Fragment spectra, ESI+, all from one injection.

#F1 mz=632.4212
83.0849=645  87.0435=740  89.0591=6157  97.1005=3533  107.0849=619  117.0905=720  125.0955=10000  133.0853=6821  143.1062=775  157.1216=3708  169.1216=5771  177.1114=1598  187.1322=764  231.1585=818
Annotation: C29H62NO13+; most likely C29H58O13 as [M+NH4]+. No structure assigned. Likely class: Fatty Acyls. Confidence 0.99. It comes off at 7.0 min.
Peak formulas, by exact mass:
- 83.0849: C6H11+
- 87.0435: C4H7O2+
- 89.0591: C4H9O2+
- 97.1005: C7H13+
- 107.0849: C8H11+
- 117.0905: C6H13O2+
- 125.0955: C8H13O+
- 133.0853: C6H13O3+
- 143.1062: C8H15O2+
- 157.1216: C9H17O2+
- 169.1216: C10H17O2+
- 177.1114: C8H17O4+
- 187.1322: C10H19O3+
- 231.1585: C12H23O4+
Structure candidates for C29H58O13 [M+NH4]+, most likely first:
- 16% COC(=O)CCCCCCCOCCOCCOCCOCCOCCOCCOCCOCCOCCOCCO (in silico)
- 84% something else

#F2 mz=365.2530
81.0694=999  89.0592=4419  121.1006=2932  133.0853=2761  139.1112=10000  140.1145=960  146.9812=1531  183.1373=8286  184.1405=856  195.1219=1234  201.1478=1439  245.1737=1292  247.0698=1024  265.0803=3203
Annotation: C18H37O7+; most likely C18H36O7 as [M+H]+. No structure assigned. Confidence 0.98. It comes off at 7.3 min.
Peak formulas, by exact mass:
- 81.0694: C6H9+
- 89.0592: C4H9O2+
- 121.1006: C9H13+
- 133.0853: C6H13O3+
- 139.1112: C9H15O+
- 183.1373: C11H19O2+
- 195.1219: C8H19O5+
- 201.1478: C11H21O3+
- 245.1737: C13H25O4+

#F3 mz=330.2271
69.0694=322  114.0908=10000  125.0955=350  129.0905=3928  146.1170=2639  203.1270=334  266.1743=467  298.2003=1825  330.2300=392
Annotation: C17H32NO5+; most likely C17H31NO5 as [M+H]+. No structure assigned. Likely class: Fatty Acyls. Confidence 0.95. It comes off at 7.3 min.
Peak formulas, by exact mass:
- 114.0908: C6H12NO+
- 129.0905: C7H13O2+
- 146.1170: C7H16NO2+
- 266.1743: C15H24NO3+
- 298.2003: C16H28NO4+

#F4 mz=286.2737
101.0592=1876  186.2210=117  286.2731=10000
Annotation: Ion formula C17H36NO2+; adduct and structure open. Confidence 1.00. It comes off at 7.3 min.
Peak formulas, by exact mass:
- 101.0592: C5H9O2+
- 186.2210: C12H28N+
- 286.2731: precursor

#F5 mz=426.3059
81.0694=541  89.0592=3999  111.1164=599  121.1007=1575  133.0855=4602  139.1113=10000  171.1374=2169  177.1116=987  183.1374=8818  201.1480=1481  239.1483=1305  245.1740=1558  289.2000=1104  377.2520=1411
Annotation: C20H44NO8+; most likely C20H40O8 as [M+NH4]+. No structure assigned. Confidence 1.00. It comes off at 7.3 min.
Peak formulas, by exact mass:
- 81.0694: C6H9+
- 89.0592: C4H9O2+
- 111.1164: C8H15+
- 121.1007: C9H13+
- 133.0855: C6H13O3+
- 139.1113: C9H15O+
- 171.1374: C10H19O2+
- 177.1116: C8H17O4+
- 183.1374: C11H19O2+
- 201.1480: C11H21O3+
- 239.1483: C10H23O6+
- 377.2520: C19H37O7+
Structure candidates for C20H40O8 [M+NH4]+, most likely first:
- 13% COC(=O)CCCCCCCCOCCOCCOCCOCCOCCO (in silico)
- 87% something else

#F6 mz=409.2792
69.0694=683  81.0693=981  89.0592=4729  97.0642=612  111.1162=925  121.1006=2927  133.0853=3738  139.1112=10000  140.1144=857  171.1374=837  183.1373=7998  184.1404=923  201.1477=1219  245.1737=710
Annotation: C20H41O8+; most likely C20H40O8 as [M+H]+. No structure assigned. Confidence 0.98. It comes off at 7.3 min.
Peak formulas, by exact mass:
- 69.0694: C5H9+
- 81.0693: C6H9+
- 89.0592: C4H9O2+
- 97.0642: C6H9O+
- 111.1162: C8H15+
- 121.1006: C9H13+
- 133.0853: C6H13O3+
- 139.1112: C9H15O+
- 171.1374: C10H19O2+
- 183.1373: C11H19O2+
- 201.1477: C11H21O3+
- 245.1737: C13H25O4+

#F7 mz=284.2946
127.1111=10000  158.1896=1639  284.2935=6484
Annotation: Ion formula C18H38NO+; adduct and structure open. Confidence 1.00. It comes off at 7.4 min.
Peak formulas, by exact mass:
- 127.1111: C8H15O+
- 158.1896: C10H24N+
- 284.2935: precursor

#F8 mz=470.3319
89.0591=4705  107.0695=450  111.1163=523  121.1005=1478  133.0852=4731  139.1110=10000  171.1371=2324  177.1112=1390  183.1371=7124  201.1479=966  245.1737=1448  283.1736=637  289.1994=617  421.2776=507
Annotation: C22H48NO9+; most likely C22H44O9 as [M+NH4]+. No structure assigned. Likely class: Fatty Acyls. Confidence 1.00. It comes off at 7.4 min.
Peak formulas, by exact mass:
- 89.0591: C4H9O2+
- 107.0695: C4H11O3+
- 111.1163: C8H15+
- 121.1005: C9H13+
- 133.0852: C6H13O3+
- 139.1110: C9H15O+
- 171.1371: C10H19O2+
- 177.1112: C8H17O4+
- 183.1371: C11H19O2+
- 201.1479: C11H21O3+
- 245.1737: C13H25O4+
- 283.1736: C12H27O7+
- 421.2776: C21H41O8+

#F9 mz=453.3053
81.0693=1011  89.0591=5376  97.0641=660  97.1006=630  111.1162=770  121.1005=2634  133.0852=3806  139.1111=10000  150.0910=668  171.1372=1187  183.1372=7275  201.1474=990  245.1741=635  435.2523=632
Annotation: C22H45O9+; most likely C22H44O9 as [M+H]+. No structure assigned. Confidence 0.96. It comes off at 7.4 min.
Peak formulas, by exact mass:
- 81.0693: C6H9+
- 89.0591: C4H9O2+
- 97.0641: C6H9O+
- 97.1006: C7H13+
- 111.1162: C8H15+
- 121.1005: C9H13+
- 133.0852: C6H13O3+
- 139.1111: C9H15O+
- 171.1372: C10H19O2+
- 183.1372: C11H19O2+
- 201.1474: C11H21O3+
- 245.1741: C13H25O4+

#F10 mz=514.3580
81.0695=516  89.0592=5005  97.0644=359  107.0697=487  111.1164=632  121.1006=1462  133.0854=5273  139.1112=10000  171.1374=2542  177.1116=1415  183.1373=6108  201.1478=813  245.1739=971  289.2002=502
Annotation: C24H52NO10+; most likely C24H48O10 as [M+NH4]+. No structure assigned. Likely class: Fatty Acyls. Confidence 0.99. It comes off at 7.5 min.
Peak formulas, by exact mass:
- 81.0695: C6H9+
- 89.0592: C4H9O2+
- 107.0697: C4H11O3+
- 111.1164: C8H15+
- 121.1006: C9H13+
- 133.0854: C6H13O3+
- 139.1112: C9H15O+
- 171.1374: C10H19O2+
- 177.1116: C8H17O4+
- 183.1373: C11H19O2+
- 201.1478: C11H21O3+
- 245.1739: C13H25O4+
Structure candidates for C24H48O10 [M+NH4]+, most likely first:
- 10% COC(=O)CCCCCCCCOCCOCCOCCOCCOCCOCCOCCO (in silico)
- 90% something else

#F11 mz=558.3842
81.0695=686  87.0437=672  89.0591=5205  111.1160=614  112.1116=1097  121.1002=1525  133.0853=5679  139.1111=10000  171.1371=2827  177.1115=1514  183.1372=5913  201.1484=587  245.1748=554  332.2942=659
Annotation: C26H56NO11+; most likely C26H52O11 as [M+NH4]+. No structure assigned. Likely class: Fatty Acyls. Confidence 0.99. It comes off at 7.6 min.
Peak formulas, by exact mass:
- 81.0695: C6H9+
- 87.0437: C4H7O2+
- 89.0591: C4H9O2+
- 111.1160: C8H15+
- 121.1002: C9H13+
- 133.0853: C6H13O3+
- 139.1111: C9H15O+
- 171.1371: C10H19O2+
- 177.1115: C8H17O4+
- 183.1372: C11H19O2+
- 201.1484: C11H21O3+
Structure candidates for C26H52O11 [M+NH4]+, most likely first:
- 14% COC(=O)CCCCCCCCOCCOCCOCCOCCOCCOCCOCCOCCO (in silico)
- 86% something else

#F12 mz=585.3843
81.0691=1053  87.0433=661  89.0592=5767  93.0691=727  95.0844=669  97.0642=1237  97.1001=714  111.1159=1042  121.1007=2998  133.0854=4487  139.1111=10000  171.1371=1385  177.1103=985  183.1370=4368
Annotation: C28H57O12+; most likely C28H56O12 as [M+H]+. No structure assigned. Confidence 0.91. It comes off at 7.6 min.
Peak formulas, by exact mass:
- 81.0691: C6H9+
- 87.0433: C4H7O2+
- 89.0592: C4H9O2+
- 93.0691: C7H9+
- 95.0844: C7H11+
- 97.0642: C6H9O+
- 97.1001: C7H13+
- 111.1159: C8H15+
- 121.1007: C9H13+
- 133.0854: C6H13O3+
- 139.1111: C9H15O+
- 171.1371: C10H19O2+
- 183.1370: C11H19O2+

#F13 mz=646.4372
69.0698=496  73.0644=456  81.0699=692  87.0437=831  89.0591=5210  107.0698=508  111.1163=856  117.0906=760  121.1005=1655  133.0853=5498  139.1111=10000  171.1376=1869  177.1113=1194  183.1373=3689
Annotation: C30H64NO13+; most likely C30H60O13 as [M+NH4]+. No structure assigned. Likely class: Fatty Acyls. Confidence 0.98. It comes off at 7.6 min.
Peak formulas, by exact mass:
- 69.0698: C5H9+
- 73.0644: C4H9O+
- 81.0699: C6H9+
- 87.0437: C4H7O2+
- 89.0591: C4H9O2+
- 107.0698: C4H11O3+
- 111.1163: C8H15+
- 117.0906: C6H13O2+
- 121.1005: C9H13+
- 133.0853: C6H13O3+
- 139.1111: C9H15O+
- 171.1376: C10H19O2+
- 177.1113: C8H17O4+
- 183.1373: C11H19O2+

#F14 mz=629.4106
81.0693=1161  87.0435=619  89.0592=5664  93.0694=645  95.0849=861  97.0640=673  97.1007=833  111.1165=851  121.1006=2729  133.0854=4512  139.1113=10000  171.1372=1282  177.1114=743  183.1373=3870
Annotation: Ion formula C30H61O13+; adduct and structure open. Confidence 0.97. It comes off at 7.6 min.
Peak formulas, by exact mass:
- 81.0693: C6H9+
- 87.0435: C4H7O2+
- 89.0592: C4H9O2+
- 93.0694: C7H9+
- 95.0849: C7H11+
- 97.0640: C6H9O+
- 97.1007: C7H13+
- 111.1165: C8H15+
- 121.1006: C9H13+
- 133.0854: C6H13O3+
- 139.1113: C9H15O+
- 171.1372: C10H19O2+
- 177.1114: C8H17O4+
- 183.1373: C11H19O2+

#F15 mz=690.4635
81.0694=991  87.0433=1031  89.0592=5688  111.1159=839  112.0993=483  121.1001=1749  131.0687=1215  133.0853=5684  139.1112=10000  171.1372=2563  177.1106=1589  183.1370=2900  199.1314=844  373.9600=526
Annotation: C32H68NO14+; most likely C32H64O14 as [M+NH4]+. No structure assigned. Likely class: Fatty Acyls. Confidence 0.98. It comes off at 7.7 min.
Peak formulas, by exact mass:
- 81.0694: C6H9+
- 87.0433: C4H7O2+
- 89.0592: C4H9O2+
- 111.1159: C8H15+
- 121.1001: C9H13+
- 131.0687: C6H11O3+
- 133.0853: C6H13O3+
- 139.1112: C9H15O+
- 171.1372: C10H19O2+
- 177.1106: C8H17O4+
- 183.1370: C11H19O2+
- 199.1314: C11H19O3+

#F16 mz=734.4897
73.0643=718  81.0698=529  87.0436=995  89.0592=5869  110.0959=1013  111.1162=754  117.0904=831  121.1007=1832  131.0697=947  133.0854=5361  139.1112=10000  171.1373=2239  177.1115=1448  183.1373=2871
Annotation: C34H72NO15+; most likely C34H68O15 as [M+NH4]+. No structure assigned. Likely class: Fatty Acyls. Confidence 0.98. It comes off at 7.7 min.
Peak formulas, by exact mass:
- 73.0643: C4H9O+
- 81.0698: C6H9+
- 87.0436: C4H7O2+
- 89.0592: C4H9O2+
- 111.1162: C8H15+
- 117.0904: C6H13O2+
- 121.1007: C9H13+
- 131.0697: C6H11O3+
- 133.0854: C6H13O3+
- 139.1112: C9H15O+
- 171.1373: C10H19O2+
- 177.1115: C8H17O4+
- 183.1373: C11H19O2+

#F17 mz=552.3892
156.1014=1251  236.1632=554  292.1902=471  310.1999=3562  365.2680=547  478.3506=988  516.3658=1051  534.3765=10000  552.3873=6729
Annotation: Ion formula probably C31H54NO7+. Confidence 0.75. It comes off at 7.7 min.
Peak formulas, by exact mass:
- 156.1014: C8H14NO2+
- 236.1632: C14H22NO2+
- 292.1902: C17H26NO3+
- 310.1999: C17H28NO4+
- 365.2680: C22H37O4+
- 478.3506: C28H48NO5+
- 516.3658: C31H50NO5+
- 534.3765: C31H52NO6+
- 552.3873: precursor

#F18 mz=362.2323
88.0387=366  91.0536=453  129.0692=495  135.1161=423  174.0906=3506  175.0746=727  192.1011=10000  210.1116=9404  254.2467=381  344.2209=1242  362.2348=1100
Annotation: C21H32NO4+; most likely C21H31NO4 as [M+H]+. No structure assigned. Confidence 0.72. It comes off at 8.1 min.
Peak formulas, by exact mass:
- 91.0536: C7H7+
- 129.0692: C10H9+
- 135.1161: C10H15+
- 174.0906: C11H12NO+
- 175.0746: C11H11O2+
- 192.1011: C11H14NO2+
- 210.1116: C11H16NO3+
- 344.2209: C21H30NO3+
- 362.2348: precursor

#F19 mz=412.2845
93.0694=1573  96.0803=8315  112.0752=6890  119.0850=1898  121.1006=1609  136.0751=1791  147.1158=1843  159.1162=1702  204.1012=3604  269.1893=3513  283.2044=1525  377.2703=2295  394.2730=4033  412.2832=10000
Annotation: Ion formula C26H38NO3+; adduct and structure open. Confidence 0.99. It comes off at 8.2 min.
Peak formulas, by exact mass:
- 93.0694: C7H9+
- 96.0803: C6H10N+
- 112.0752: C6H10NO+
- 119.0850: C9H11+
- 121.1006: C9H13+
- 136.0751: C8H10NO+
- 147.1158: C11H15+
- 159.1162: C12H15+
- 204.1012: C12H14NO2+
- 269.1893: C19H25O+
- 283.2044: C20H27O+
- 377.2703: C26H35NO+•
- 394.2730: C26H36NO2+
- 412.2832: precursor

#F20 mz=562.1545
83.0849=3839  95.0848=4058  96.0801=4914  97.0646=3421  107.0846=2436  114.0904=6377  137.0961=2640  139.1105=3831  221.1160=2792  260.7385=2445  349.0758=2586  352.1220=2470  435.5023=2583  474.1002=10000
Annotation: The ion is best explained as C27H23F2N7O3P+. It comes off at 8.3 min.
Peak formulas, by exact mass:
- 83.0849: C6H11+
- 95.0848: C7H11+
- 96.0801: C6H10N+
- 107.0846: C8H11+

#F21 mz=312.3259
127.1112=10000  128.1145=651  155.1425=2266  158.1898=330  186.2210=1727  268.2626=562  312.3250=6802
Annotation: Ion formula C20H42NO+; adduct and structure open. Confidence 1.00. It comes off at 8.4 min.
Peak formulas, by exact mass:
- 127.1112: C8H15O+
- 155.1425: C10H19O+
- 186.2210: C12H28N+
- 268.2626: C17H34NO+
- 312.3250: precursor

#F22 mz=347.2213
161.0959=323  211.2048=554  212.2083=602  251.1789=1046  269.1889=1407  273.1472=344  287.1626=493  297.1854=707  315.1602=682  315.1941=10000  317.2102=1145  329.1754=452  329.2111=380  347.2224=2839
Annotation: C21H31O4+; most likely C21H30O4 as [M+H]+. No structure assigned. Confidence 0.92. It comes off at 8.5 min.
Peak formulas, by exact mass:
- 211.2048: C14H27O+
- 251.1789: C19H23+
- 269.1889: C19H25O+
- 287.1626: C18H23O3+
- 315.1941: C20H27O3+
- 317.2102: C20H29O3+
- 347.2224: precursor

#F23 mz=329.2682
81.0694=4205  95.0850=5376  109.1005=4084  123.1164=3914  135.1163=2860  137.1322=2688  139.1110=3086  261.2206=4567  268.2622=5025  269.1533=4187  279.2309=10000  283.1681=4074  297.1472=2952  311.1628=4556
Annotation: Ion formula C19H37O4+; adduct and structure open. Confidence 0.97. It comes off at 8.6 min.
Peak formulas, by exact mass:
- 81.0694: C6H9+
- 95.0850: C7H11+
- 109.1005: C8H13+
- 123.1164: C9H15+
- 135.1163: C10H15+
- 137.1322: C10H17+
- 139.1110: C9H15O+
- 261.2206: C18H29O+
- 279.2309: C18H31O2+

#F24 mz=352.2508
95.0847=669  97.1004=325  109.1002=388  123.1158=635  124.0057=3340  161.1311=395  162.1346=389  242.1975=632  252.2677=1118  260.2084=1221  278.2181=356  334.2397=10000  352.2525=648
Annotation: C17H38NO4S+; most likely C17H37NO4S as [M+H]+. No structure assigned. Likely class: Organic sulfonic acids and derivatives. Confidence 0.94. It comes off at 8.7 min.
Peak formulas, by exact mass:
- 95.0847: C7H11+
- 123.1158: C9H15+
- 124.0057: C2H6NO3S+
- 252.2677: C17H34N+
- 334.2397: C17H36NO3S+
- 352.2525: precursor
Structure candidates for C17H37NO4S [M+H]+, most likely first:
- 22% Capnine, CC(C)CCCCCCCCCCCC(O)C(N)CS(=O)(=O)O
- 7% CCCCCCCCCCCCCCC(O)C(N)CS(=O)(=O)O (in silico)
- 71% something else

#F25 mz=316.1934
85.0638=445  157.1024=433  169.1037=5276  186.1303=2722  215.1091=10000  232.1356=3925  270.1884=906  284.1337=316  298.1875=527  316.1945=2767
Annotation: C16H30NO3S+; most likely C16H29NO3S as [M+H]+. No structure assigned. Confidence 0.92. It comes off at 8.9 min.
Peak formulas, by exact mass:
- 85.0638: C5H9O+
- 169.1037: C10H17S+
- 186.1303: C10H20NS+
- 215.1091: C11H19O2S+
- 232.1356: C11H22NO2S+
- 316.1945: precursor

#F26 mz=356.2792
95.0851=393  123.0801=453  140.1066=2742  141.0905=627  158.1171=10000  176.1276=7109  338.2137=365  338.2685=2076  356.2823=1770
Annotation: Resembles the [M+H]+ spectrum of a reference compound (CC(C)CC1NC(=O)CCCCCCCC(C)OC(=O)CC1O, m/z 328.2482); the precursor differs by +C2H4. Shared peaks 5, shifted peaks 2. That gives C20H37NO4 ([M+H]+). The link is tentative. It comes off at 8.9 min.
Peak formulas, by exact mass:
- 123.0801: C8H11O+
- 140.1066: C8H14NO+
- 158.1171: C8H16NO2+
- 176.1276: C8H18NO3+
- 338.2685: C20H36NO3+

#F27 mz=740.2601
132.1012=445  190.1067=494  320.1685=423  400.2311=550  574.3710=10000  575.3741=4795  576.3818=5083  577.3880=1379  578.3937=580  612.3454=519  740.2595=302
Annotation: Unknown. It comes off at 9.3 min.

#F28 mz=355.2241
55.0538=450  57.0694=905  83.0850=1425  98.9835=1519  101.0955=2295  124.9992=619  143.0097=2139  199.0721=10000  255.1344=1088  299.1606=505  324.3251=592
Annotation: C16H36O6P+; most likely C16H35O6P as [M+H]+. No structure assigned. Likely class: Organic phosphoric acids and derivatives. Confidence 0.98. It comes off at 9.5 min.
Peak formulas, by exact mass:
- 55.0538: C4H7+
- 57.0694: C4H9+
- 83.0850: C6H11+
- 98.9835: H4O4P+
- 101.0955: C6H13O+
- 124.9992: C2H6O4P+
- 143.0097: C2H8O5P+
- 199.0721: C6H16O5P+
- 255.1344: C10H24O5P+
- 299.1606: C12H28O6P+
Structure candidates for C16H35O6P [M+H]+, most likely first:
- 22% CCCCOCCOP(=O)(OCCCC)OCCOCCCC (in silico)
- 78% something else

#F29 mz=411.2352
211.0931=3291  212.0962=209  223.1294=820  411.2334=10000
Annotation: C20H36NaO7+; most likely C20H36O7 as [M+Na]+. No structure assigned. Confidence 0.99. It comes off at 9.5 min.
Peak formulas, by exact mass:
- 211.0931: C9H16NaO4+
- 223.1294: C11H20NaO3+
- 411.2334: precursor

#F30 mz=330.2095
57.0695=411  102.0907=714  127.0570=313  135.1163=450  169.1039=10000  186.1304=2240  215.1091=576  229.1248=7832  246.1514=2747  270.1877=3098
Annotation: C17H32NO3S+; most likely C17H31NO3S as [M+H]+. No structure assigned. Likely class: Carboxylic acids and derivatives. Confidence 0.92. It comes off at 9.6 min.
Peak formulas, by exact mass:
- 57.0695: C4H9+
- 102.0907: C5H12NO+
- 135.1163: C10H15+
- 169.1039: C10H17S+
- 186.1304: C10H20NS+
- 215.1091: C11H19O2S+
- 229.1248: C12H21O2S+
- 246.1514: C12H24NO2S+
- 270.1877: C15H28NOS+

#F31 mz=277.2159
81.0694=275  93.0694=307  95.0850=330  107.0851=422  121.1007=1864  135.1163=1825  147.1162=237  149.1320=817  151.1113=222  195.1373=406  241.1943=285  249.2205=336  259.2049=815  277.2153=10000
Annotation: Ion formula C18H29O2+; adduct and structure open. Likely class: Fatty Acyls. Confidence 1.00. It comes off at 9.7 min.
Peak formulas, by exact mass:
- 81.0694: C6H9+
- 93.0694: C7H9+
- 95.0850: C7H11+
- 107.0851: C8H11+
- 121.1007: C9H13+
- 135.1163: C10H15+
- 147.1162: C11H15+
- 149.1320: C11H17+
- 151.1113: C10H15O+
- 195.1373: C12H19O2+
- 241.1943: C18H25+
- 249.2205: C17H29O+
- 259.2049: C18H27O+
- 277.2153: precursor

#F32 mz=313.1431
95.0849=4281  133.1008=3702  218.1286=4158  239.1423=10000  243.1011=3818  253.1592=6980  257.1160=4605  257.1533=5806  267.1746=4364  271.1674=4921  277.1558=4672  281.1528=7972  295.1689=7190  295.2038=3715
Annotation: Ion formula C19H21O4+; adduct and structure open. Confidence 0.94. It comes off at 9.7 min.
Peak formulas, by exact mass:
- 95.0849: C7H11+
- 133.1008: C10H13+
- 218.1286: C14H18O2+•
- 239.1423: C17H19O+
- 243.1011: C15H15O3+
- 257.1160: C16H17O3+
- 257.1533: C17H21O2+

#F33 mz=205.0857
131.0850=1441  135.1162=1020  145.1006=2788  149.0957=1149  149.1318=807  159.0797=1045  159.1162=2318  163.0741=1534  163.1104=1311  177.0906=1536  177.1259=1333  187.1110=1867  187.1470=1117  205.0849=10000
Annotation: Ion formula C12H13O3+; adduct and structure open. Possibly formed in the source. Confidence 0.99. It comes off at 9.7 min.
Peak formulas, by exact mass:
- 131.0850: C10H11+
- 149.0957: C10H13O+
- 159.0797: C11H11O+
- 163.0741: C10H11O2+
- 177.0906: C11H13O2+
- 205.0849: precursor

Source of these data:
Source given for the study: environmental samples
Acquired on: LTQ Orbitrap Elite
Preparation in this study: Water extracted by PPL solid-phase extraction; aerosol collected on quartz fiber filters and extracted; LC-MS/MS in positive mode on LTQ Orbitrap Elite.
Sample metadata: setting: surf zone; latitude and longitude as deposited: 32.54 N, 117.13 W; material: seawater or river water; method: LC-MS/MS positive mode, LTQ Orbitrap Elite; extract: PPL solid-phase extraction; site: Border Field
Data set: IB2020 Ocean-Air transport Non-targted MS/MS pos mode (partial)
